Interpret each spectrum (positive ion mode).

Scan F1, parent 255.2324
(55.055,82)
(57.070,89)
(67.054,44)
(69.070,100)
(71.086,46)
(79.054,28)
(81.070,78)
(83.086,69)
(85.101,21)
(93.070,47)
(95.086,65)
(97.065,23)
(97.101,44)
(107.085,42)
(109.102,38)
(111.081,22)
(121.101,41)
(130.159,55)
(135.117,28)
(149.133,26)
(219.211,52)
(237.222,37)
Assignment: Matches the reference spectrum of FA 16:1: C16H30O2, ion [M+H]+. RT = 360 s.
Peak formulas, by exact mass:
- 55.055 = C4H7+
- 57.070 = C4H9+ loss of C12H22O2
- 67.054 = C5H7+ loss of C11H24O2
- 69.070 = C5H9+ loss of C11H22O2
- 71.086 = C5H11+ loss of C11H20O2
- 79.054 = C6H7+ loss of C10H24O2
- 81.070 = C6H9+ loss of C10H22O2
- 83.086 = C6H11+ loss of C10H20O2
- 85.101 = C6H13+ loss of C10H18O2
- 93.070 = C7H9+ loss of C9H22O2
- 95.086 = C7H11+ loss of C9H20O2
- 97.065 = C6H9O+ loss of C10H22O
- 97.101 = C7H13+ loss of C9H18O2
- 107.085 = C8H11+ loss of C8H20O2
- 109.102 = C8H13+ loss of C8H18O2
- 111.081 = C7H11O+ loss of C9H20O
- 121.101 = C9H13+ loss of C7H18O2
- 135.117 = C10H15+ loss of C6H16O2
- 219.211 = C16H27+ loss of 2 H2O

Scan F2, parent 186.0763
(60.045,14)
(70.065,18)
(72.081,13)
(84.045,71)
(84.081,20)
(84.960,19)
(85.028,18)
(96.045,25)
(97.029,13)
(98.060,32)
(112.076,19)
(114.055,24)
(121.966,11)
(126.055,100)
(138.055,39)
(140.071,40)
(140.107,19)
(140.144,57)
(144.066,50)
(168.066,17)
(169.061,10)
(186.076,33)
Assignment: Composition C8H12NO4+; not identified further. RT = 363 s.
Structure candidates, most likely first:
- 8% CC(=O)NC1C2OCC(O2)C(O)C1O as [M+H-H2O]+
- 3% N-Acetyl-D-Mannosamine, CC(=O)NC(C=O)C(O)C(O)C(O)CO as [M+H-2H2O]+
- 89% other
Peak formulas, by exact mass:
- 60.045 = C2H6NO+ loss of C6H6O3
- 70.065 = C4H8N+ loss of C4H4O4
- 72.081 = C4H10N+ loss of C4H2O4
- 84.045 = C4H6NO+ loss of C4H6O3
- 84.081 = C5H10N+ loss of C3H2O4
- 85.028 = C4H5O2+ loss of C4H7NO2
- 96.045 = C5H6NO+ loss of C3H6O3
- 97.029 = C5H5O2+ loss of C3H7NO2
- 98.060 = C5H8NO+ loss of C3H4O3
- 112.076 = C6H10NO+ loss of C2H2O3
- 114.055 = C5H8NO2+ loss of C3H4O2
- 126.055 = C6H8NO2+ loss of C2H4O2
- 138.055 = C7H8NO2+ loss of CH4O2
- 140.071 = C7H10NO2+ loss of CH2O2
- 144.066 = C6H10NO3+ loss of C2H2O
- 168.066 = C8H10NO3+ loss of H2O
- 186.076 = C8H12NO4+ (precursor)

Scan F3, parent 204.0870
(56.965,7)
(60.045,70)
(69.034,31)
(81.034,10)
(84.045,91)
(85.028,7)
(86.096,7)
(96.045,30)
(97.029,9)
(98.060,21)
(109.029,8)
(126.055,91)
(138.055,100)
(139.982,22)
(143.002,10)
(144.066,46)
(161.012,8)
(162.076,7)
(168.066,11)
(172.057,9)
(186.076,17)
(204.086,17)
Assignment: Composition C8H14NO5+; not identified further. RT = 368 s.
Peak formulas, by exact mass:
- 60.045 = C2H6NO+ loss of C6H8O4
- 69.034 = C4H5O+ loss of C4H9NO4
- 81.034 = C5H5O+ loss of C3H9NO4
- 84.045 = C4H6NO+ loss of C4H8O4
- 85.028 = C4H5O2+ loss of C4H9NO3
- 86.096 = C5H12N+ loss of C3H2O5
- 96.045 = C5H6NO+ loss of C3H8O4
- 97.029 = C5H5O2+ loss of C3H9NO3
- 98.060 = C5H8NO+ loss of C3H6O4
- 109.029 = C6H5O2+ loss of C2H9NO3
- 126.055 = C6H8NO2+ loss of C2H6O3
- 138.055 = C7H8NO2+ loss of CH6O3
- 144.066 = C6H10NO3+ loss of C2H4O2
- 162.076 = C6H12NO4+ loss of C2H2O
- 168.066 = C8H10NO3+ loss of 2 H2O
- 186.076 = C8H12NO4+ loss of H2O
- 204.086 = C8H14NO5+ (precursor)

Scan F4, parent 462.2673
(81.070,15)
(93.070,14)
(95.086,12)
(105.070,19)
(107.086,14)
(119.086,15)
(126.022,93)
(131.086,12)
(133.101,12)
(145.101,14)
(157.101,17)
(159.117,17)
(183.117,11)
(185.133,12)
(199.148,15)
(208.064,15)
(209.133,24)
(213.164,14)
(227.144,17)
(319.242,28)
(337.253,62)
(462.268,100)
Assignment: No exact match. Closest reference: Taurocholic acid, CC(CCC(=O)NCCS(=O)(=O)O)C1CCC2C3C(O)CC4CC(O)CCC4(C)C3CC(O)C12C ([M+H-2H2O]+ 480.2778), shifted by -18.0106 (-H2O). Ion formula C26H40NO4S+. RT = 366 s.
Peak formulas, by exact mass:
- 81.070 = C6H9+
- 93.070 = C7H9+
- 95.086 = C7H11+
- 105.070 = C8H9+
- 107.086 = C8H11+
- 119.086 = C9H11+
- 126.022 = C2H8NO3S+
- 131.086 = C10H11+
- 133.101 = C10H13+
- 145.101 = C11H13+
- 157.101 = C12H13+
- 159.117 = C12H15+
- 183.117 = C14H15+
- 185.133 = C14H17+
- 199.148 = C15H19+
- 208.064 = C7H14NO4S+
- 209.133 = C16H17+
- 213.164 = C16H21+
- 319.242 = C24H31+ loss of C2H9NO4S
- 337.253 = C24H33O+ loss of C2H7NO3S
- 462.268 = C26H40NO4S+ (precursor)

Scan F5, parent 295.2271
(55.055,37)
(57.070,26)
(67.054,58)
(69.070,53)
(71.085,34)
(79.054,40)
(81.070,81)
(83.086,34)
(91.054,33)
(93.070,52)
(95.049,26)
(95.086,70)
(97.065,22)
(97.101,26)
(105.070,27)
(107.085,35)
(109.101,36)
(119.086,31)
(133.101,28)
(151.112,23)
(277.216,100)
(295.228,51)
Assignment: C18H30O3, seen as [M+H]+: FA 18:3;O. Belongs to fatty acid. RT = 368 s.
Peak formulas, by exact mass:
- 55.055 = C4H7+
- 57.070 = C4H9+
- 67.054 = C5H7+
- 69.070 = C5H9+
- 71.085 = C5H11+
- 79.054 = C6H7+
- 81.070 = C6H9+
- 83.086 = C6H11+
- 91.054 = C7H7+
- 93.070 = C7H9+
- 95.049 = C6H7O+
- 95.086 = C7H11+
- 97.065 = C6H9O+ loss of C12H22O2
- 97.101 = C7H13+ loss of C11H18O3
- 105.070 = C8H9+ loss of C10H22O3
- 107.085 = C8H11+ loss of C10H20O3
- 109.101 = C8H13+ loss of C10H18O3
- 119.086 = C9H11+ loss of C9H20O3
- 133.101 = C10H13+ loss of C8H18O3
- 151.112 = C10H15O+ loss of C8H16O2
- 277.216 = C18H29O2+ loss of H2O
- 295.228 = C18H31O3+ (precursor)

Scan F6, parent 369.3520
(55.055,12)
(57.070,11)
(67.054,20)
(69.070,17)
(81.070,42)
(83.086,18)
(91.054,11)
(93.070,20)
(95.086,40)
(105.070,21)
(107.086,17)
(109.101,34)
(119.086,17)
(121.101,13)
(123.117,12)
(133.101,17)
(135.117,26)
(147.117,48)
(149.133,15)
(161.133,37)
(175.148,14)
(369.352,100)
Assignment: Composition C27H45+; not identified further. RT = 365 s.
Peak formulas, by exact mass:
- 55.055 = C4H7+
- 57.070 = C4H9+
- 67.054 = C5H7+
- 69.070 = C5H9+
- 81.070 = C6H9+
- 83.086 = C6H11+
- 91.054 = C7H7+
- 93.070 = C7H9+
- 95.086 = C7H11+
- 105.070 = C8H9+
- 107.086 = C8H11+
- 109.101 = C8H13+
- 119.086 = C9H11+
- 121.101 = C9H13+
- 123.117 = C9H15+
- 133.101 = C10H13+
- 135.117 = C10H15+
- 147.117 = C11H15+
- 149.133 = C11H17+
- 161.133 = C12H17+
- 175.148 = C13H19+ loss of C14H26
- 369.352 = C27H45+ (precursor)

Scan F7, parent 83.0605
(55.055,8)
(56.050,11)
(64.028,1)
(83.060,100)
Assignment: Ion C4H7N2+, likely [M+H]+ of C4H6N2; structure open. RT = 360 s.
Structure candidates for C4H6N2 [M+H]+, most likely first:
- 14% Fomepizole, Cc1cn[nH]c1
- 3% 4-methylimidazole, Cc1cnc[nH]1
- 3% N-methylpyrazole, Cn1cccn1
- 80% other
Peak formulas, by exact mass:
- 56.050 = C3H6N+ loss of HCN
- 83.060 = C4H7N2+ (precursor)

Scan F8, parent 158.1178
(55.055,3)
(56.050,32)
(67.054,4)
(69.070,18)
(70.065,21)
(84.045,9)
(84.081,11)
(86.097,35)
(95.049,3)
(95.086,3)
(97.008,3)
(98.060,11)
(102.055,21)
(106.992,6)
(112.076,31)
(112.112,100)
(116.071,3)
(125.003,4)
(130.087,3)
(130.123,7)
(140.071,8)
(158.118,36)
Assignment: Ion C8H16NO2+, likely [M+H]+ of C8H15NO2; structure open. RT = 364 s.
Structure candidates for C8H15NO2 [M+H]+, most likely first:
- 13% 2-(ethenylamino)-4-methylpentanoic acid, C=CNC(CC(C)C)C(=O)O
- 4% 2-methyl-4-(2-methylpropyl)-1,3-oxazolidin-5-one, CC(C)CC1NC(C)OC1=O
- 83% other
Peak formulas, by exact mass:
- 56.050 = C3H6N+ loss of C5H10O2
- 69.070 = C5H9+ loss of C3H7NO2
- 70.065 = C4H8N+ loss of C4H8O2
- 84.045 = C4H6NO+ loss of C4H10O
- 84.081 = C5H10N+ loss of C3H6O2
- 86.097 = C5H12N+ loss of C3H4O2
- 98.060 = C5H8NO+ loss of C3H8O
- 102.055 = C4H8NO2+ loss of C4H8
- 112.076 = C6H10NO+ loss of C2H6O
- 112.112 = C7H14N+ loss of CH2O2
- 130.123 = C7H16NO+ loss of CO
- 158.118 = C8H16NO2+ (precursor)

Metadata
Organism or sample type: Mus musculus
Acquired on: Q Exactive
Setting: 5 cm from anus
Time: 12 days post infection
Treatment: Trypanosoma cruzi infection
Material: large intestine tissue
Method: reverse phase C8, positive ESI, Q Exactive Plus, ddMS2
Health: Chagas disease
Data set: Mice GIMap Large-Intestine Positive
